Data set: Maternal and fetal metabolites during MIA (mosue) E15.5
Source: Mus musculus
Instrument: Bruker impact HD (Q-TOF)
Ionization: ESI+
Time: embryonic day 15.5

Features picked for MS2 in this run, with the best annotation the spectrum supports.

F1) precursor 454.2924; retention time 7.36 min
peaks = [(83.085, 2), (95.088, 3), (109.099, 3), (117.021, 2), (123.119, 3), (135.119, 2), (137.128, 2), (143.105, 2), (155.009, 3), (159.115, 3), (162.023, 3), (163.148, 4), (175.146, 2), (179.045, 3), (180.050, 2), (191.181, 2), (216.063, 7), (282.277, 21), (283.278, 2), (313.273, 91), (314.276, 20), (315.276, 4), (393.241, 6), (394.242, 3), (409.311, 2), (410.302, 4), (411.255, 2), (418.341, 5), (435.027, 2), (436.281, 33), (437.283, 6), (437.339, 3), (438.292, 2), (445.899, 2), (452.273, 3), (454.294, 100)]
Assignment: Lipid: LPE 16:0 (C21H44NO7P, [M+H]+).
Annotated peaks: 216.063 = C5H15NO6P+ | 313.273 = C19H37O3+ | 393.241 = C19H38O6P+ | 410.302 = C20H45NO5P+ | 436.281 = C21H43NO6P+ | 454.294 = C21H45NO7P+ precursor

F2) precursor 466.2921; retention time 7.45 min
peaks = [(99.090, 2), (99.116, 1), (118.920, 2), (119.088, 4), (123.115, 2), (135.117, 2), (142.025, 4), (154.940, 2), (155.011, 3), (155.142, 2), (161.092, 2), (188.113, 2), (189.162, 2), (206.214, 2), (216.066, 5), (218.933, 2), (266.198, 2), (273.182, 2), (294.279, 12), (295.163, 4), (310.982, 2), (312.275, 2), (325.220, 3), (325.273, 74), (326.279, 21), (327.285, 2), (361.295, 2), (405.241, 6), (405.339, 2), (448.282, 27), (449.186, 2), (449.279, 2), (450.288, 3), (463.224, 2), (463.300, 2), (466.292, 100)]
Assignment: LPE 17:1, C22H44NO7P, [M+H]+; lysophosphatidylethanolamine by its class-specific fragments.
Annotated peaks: 294.279 = C19H36NO+ | 325.273 = C20H37O3+ | 448.282 = C22H43NO6P+ | 466.292 = C22H45NO7P+ precursor

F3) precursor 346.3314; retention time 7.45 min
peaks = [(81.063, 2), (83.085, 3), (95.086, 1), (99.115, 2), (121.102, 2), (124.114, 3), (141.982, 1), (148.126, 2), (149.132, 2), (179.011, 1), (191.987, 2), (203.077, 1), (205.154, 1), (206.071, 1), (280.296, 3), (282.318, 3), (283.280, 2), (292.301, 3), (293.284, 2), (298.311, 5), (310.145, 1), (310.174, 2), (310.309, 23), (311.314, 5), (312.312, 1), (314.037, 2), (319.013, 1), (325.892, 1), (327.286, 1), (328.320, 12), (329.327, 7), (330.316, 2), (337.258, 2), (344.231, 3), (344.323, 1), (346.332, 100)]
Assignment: Ion formula C20H44NO3+; adduct and structure open. (p = 0.96).
Annotated peaks: 83.085 = C6H11+ | 95.086 = C7H11+ | 121.102 = C9H13+ | 149.132 = C11H17+ | 293.284 = C20H37O+ | 298.311 = C19H40NO+ | 310.309 = C20H40NO+ | 328.320 = C20H42NO2+ | 346.332 = C20H44NO3+ precursor

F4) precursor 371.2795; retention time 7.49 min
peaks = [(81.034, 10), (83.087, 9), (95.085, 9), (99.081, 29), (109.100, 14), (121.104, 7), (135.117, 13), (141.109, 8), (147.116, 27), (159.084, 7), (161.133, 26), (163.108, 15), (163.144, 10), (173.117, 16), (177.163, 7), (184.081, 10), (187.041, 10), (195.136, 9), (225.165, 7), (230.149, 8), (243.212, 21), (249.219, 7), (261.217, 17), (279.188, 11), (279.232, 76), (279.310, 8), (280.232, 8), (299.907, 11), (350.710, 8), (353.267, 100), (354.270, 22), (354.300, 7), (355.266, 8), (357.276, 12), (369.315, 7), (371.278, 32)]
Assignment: Ion formula C21H39O5+; adduct and structure open. (p = 0.91).
Annotated peaks: 81.034 = C5H5O+ | 95.085 = C7H11+ | 99.081 = C6H11O+ | 109.100 = C8H13+ | 135.117 = C10H15+ | 147.116 = C11H15+ | 161.133 = C12H17+ | 173.117 = C9H17O3+ | 177.163 = C13H21+ | 279.232 = C18H31O2+ | 353.267 = C21H37O4+ | 371.278 = C21H39O5+ precursor

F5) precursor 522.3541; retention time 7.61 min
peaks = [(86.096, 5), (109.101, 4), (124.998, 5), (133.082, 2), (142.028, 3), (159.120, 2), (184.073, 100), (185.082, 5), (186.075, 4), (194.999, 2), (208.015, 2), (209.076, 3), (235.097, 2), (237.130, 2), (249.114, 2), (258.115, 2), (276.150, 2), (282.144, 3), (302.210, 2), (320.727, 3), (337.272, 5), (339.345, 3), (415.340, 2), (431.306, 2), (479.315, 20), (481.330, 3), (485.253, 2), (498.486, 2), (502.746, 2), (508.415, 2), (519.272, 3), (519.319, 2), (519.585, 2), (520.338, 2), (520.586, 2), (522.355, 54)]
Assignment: Ion formula C26H53NO7P+; adduct and structure open. Likely class: Glycerophospholipids. (p = 0.98).
Annotated peaks: 86.096 = C5H12N+ | 184.073 = C5H15NO4P+ | 337.272 = C21H37O3+ | 522.355 = C26H53NO7P+ precursor

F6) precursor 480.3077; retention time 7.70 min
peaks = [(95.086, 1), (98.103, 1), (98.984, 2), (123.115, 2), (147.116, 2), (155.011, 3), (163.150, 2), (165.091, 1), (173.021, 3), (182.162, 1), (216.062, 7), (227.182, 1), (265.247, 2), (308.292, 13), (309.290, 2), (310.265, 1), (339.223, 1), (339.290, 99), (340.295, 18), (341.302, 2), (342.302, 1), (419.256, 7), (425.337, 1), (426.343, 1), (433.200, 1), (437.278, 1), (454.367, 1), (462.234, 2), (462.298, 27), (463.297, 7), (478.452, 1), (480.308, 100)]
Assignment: LPE 18:1, C23H46NO7P, [M+H]+; lysophosphatidylethanolamine by its class-specific fragments.
Annotated peaks: 216.062 = C5H15NO6P+ | 339.290 = C21H39O3+ | 419.256 = C21H40O6P+ | 462.298 = C23H45NO6P+ | 480.308 = C23H47NO7P+ precursor

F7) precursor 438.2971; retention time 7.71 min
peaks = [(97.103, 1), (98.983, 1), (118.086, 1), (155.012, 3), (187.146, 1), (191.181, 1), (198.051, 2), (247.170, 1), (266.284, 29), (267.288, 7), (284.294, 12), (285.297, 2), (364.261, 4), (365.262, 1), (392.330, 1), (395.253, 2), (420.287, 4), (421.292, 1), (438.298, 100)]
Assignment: Likely formula C21H44NO6P ([M+H]+, ion C21H45NO6P+). (p = 0.97).
Annotated peaks: 198.051 = C5H13NO5P+ | 266.284 = C18H36N+ | 284.294 = C18H38NO+ | 364.261 = C18H39NO4P+ | 420.287 = C21H43NO5P+ | 438.298 = C21H45NO6P+ precursor

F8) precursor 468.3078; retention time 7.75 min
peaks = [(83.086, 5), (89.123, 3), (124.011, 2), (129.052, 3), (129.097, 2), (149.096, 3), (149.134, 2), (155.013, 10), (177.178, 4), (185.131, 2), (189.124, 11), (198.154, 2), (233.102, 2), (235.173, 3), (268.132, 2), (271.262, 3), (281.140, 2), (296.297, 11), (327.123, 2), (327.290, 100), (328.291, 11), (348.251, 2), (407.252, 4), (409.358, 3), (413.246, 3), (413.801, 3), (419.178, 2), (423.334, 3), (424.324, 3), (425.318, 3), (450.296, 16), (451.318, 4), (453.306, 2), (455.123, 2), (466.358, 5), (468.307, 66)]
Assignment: Lipid: LPE 17:0 (C22H46NO7P, [M+H]+). The spectrum gives chain length, not branching or attachment site.
Annotated peaks: 83.086 = C6H11+ | 327.290 = C20H39O3+ | 450.296 = C22H45NO6P+ | 468.307 = C22H47NO7P+ precursor

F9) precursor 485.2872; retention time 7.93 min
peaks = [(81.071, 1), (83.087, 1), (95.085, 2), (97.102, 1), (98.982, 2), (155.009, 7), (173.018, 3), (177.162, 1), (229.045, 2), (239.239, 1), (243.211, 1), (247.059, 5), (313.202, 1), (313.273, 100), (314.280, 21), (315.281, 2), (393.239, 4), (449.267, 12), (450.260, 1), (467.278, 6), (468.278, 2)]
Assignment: LPG 16:0, C22H45O9P, [M+H]+ (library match).
Annotated peaks: 313.273 = C19H37O3+ | 449.267 = C22H42O7P+

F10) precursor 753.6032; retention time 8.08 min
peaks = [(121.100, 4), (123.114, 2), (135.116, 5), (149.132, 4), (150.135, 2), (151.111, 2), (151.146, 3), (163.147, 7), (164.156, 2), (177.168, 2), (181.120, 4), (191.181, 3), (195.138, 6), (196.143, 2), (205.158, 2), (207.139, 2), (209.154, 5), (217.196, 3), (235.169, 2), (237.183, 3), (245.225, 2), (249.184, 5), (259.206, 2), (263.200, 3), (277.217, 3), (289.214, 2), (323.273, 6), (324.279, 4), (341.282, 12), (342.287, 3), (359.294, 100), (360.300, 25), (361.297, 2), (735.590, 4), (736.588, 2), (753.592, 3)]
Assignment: Ion formula C48H81O6+; adduct and structure open. (p = 1.00).
Annotated peaks: 121.100 = C9H13+ | 135.116 = C10H15+ | 149.132 = C11H17+ | 163.147 = C12H19+ | 195.138 = C12H19O2+ | 209.154 = C13H21O2+ | 249.184 = C16H25O2+ | 323.273 = C24H35+ | 341.282 = C24H37O+ | 359.294 = C24H39O2+

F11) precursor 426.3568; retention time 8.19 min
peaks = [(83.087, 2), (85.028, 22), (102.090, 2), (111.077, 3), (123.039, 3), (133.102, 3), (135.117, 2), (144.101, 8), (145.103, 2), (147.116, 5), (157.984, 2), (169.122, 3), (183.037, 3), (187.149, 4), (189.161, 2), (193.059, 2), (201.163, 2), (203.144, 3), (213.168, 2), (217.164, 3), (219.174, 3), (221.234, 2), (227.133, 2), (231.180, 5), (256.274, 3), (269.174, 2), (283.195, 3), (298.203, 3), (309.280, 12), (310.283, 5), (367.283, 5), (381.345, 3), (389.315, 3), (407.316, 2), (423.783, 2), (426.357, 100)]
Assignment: Lipid: CAR 18:1 (C25H47NO4, [M+H]+). Double-bond position and branching are not determined.
Annotated peaks: 85.028 = C4H5O2+ | 102.090 = C5H12NO+ | 133.102 = C10H13+ | 135.117 = C10H15+ | 144.101 = C7H14NO2+ | 147.116 = C11H15+ | 169.122 = C10H17O2+ | 187.149 = C14H19+ | 201.163 = C15H21+ | 203.144 = C14H19O+ | 219.174 = C15H23O+ | 269.174 = C15H25O4+ | 367.283 = C22H39O4+ | 426.357 = C25H48NO4+ precursor

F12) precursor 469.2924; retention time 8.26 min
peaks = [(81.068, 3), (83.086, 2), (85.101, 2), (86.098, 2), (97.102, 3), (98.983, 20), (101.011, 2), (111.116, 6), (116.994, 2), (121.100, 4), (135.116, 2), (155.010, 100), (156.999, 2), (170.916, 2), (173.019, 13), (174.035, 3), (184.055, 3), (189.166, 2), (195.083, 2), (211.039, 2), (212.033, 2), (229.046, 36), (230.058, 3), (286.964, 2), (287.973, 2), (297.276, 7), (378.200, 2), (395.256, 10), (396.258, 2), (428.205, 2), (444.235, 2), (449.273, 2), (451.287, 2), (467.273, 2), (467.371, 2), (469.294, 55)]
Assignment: Unassigned.

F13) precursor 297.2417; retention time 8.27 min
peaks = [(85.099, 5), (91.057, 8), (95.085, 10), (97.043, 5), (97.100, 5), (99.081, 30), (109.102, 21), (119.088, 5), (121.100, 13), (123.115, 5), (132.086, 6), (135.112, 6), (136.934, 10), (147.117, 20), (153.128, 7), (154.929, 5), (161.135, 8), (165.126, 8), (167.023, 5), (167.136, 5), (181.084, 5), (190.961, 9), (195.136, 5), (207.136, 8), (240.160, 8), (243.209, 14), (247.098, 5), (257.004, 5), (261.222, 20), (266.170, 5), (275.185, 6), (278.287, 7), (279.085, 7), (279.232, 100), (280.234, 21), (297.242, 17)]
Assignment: Ion formula C18H33O3+; adduct and structure open. (p = 1.00).
Annotated peaks: 95.085 = C7H11+ | 97.100 = C7H13+ | 99.081 = C6H11O+ | 147.117 = C11H15+ | 153.128 = C10H17O+ | 261.222 = C18H29O+ | 279.232 = C18H31O2+ | 297.242 = C18H33O3+ precursor

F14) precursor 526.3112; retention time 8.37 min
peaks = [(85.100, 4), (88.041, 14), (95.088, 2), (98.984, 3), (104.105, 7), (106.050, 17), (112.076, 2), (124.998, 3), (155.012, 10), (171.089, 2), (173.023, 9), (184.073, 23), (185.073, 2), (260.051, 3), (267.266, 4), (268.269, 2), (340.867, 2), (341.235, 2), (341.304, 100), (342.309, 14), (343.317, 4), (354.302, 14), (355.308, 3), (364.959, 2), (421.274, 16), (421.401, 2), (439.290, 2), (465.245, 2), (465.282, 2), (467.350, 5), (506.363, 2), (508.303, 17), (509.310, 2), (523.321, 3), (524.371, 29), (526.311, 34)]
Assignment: [M+H]+ of LPS 18:0, C24H48NO9P. (p = 0.90).
Annotated peaks: 106.050 = C3H8NO3+ | 184.073 = C5H15NO4P+ | 341.304 = C21H41O3+ | 508.303 = C24H47NO8P+ | 526.311 = C24H49NO9P+ precursor

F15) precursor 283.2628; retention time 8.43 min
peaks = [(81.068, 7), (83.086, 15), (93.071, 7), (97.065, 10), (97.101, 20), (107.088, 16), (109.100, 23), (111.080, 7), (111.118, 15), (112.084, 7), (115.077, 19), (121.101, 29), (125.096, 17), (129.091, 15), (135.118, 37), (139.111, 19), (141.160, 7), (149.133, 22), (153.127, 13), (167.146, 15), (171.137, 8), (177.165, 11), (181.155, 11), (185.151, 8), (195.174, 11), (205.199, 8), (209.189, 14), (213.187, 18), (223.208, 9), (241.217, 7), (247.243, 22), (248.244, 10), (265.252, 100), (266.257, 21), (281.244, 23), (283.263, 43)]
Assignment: Ion formula C18H35O2+; adduct and structure open. (p = 1.00).
Annotated peaks: 83.086 = C6H11+ | 97.065 = C6H9O+ | 97.101 = C7H13+ | 111.080 = C7H11O+ | 121.101 = C9H13+ | 125.096 = C8H13O+ | 129.091 = C7H13O2+ | 139.111 = C9H15O+ | 153.127 = C10H17O+ | 171.137 = C10H19O2+ | 195.174 = C13H23O+ | 209.189 = C14H25O+ | 241.217 = C15H29O2+ | 265.252 = C18H33O+ | 283.263 = C18H35O2+ precursor

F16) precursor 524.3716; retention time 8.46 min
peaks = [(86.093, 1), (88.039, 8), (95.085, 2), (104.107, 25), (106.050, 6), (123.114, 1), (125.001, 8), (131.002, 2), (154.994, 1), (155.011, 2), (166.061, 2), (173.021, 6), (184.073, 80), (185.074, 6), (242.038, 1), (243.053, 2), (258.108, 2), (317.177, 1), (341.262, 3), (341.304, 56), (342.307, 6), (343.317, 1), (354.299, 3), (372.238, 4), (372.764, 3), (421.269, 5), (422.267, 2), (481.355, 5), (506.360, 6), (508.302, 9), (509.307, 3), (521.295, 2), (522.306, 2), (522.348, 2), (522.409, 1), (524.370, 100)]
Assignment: LPC 18:0, C26H54NO7P, [M+H]+; lysophosphatidylcholine by its class-specific fragments.
Annotated peaks: 88.039 = C3H6NO2+ | 104.107 = C5H14NO+ | 106.050 = C3H8NO3+ | 173.021 = C3H10O6P+ | 184.073 = C5H15NO4P+ | 341.304 = C21H41O3+ | 421.269 = C21H42O6P+ | 506.360 = C26H53NO6P+ | 524.370 = C26H55NO7P+ precursor

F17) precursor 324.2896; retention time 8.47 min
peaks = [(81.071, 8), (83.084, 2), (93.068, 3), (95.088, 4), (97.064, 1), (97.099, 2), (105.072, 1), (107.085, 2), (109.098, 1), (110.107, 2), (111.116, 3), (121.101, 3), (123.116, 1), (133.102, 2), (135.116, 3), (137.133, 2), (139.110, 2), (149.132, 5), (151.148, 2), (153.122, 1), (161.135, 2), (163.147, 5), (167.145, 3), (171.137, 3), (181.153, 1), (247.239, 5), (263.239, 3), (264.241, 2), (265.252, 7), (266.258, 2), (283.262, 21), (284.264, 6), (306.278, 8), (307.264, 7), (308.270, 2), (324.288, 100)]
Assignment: Ion formula C20H38NO2+; adduct and structure open. (p = 1.00).
Annotated peaks: 81.071 = C6H9+ | 83.084 = C6H11+ | 97.064 = C6H9O+ | 107.085 = C8H11+ | 111.116 = C8H15+ | 121.101 = C9H13+ | 123.116 = C9H15+ | 135.116 = C10H15+ | 137.133 = C10H17+ | 149.132 = C11H17+ | 151.148 = C11H19+ | 163.147 = C12H19+ | 171.137 = C10H19O2+ | 265.252 = C18H33O+ | 283.262 = C18H35O2+ | 306.278 = C20H36NO+ | 307.264 = C20H35O2+ | 324.288 = C20H38NO2+ precursor

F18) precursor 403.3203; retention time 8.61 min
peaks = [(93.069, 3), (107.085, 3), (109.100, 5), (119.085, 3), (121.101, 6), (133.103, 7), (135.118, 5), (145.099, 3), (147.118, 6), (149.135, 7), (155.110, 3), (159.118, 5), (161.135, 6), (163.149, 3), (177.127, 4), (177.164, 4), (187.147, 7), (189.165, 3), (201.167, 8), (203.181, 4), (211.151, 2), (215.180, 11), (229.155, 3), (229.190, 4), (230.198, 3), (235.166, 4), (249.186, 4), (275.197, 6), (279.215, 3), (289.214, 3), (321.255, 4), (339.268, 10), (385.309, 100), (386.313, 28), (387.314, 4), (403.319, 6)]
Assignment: Ion formula C26H43O3+; adduct and structure open. Another ion of the same compound would help confirm this. (p = 0.91).
Annotated peaks: 109.100 = C8H13+ | 121.101 = C9H13+ | 177.127 = C12H17O+ | 339.268 = C24H35O+ | 385.309 = C26H41O2+ | 403.319 = C26H43O3+ precursor
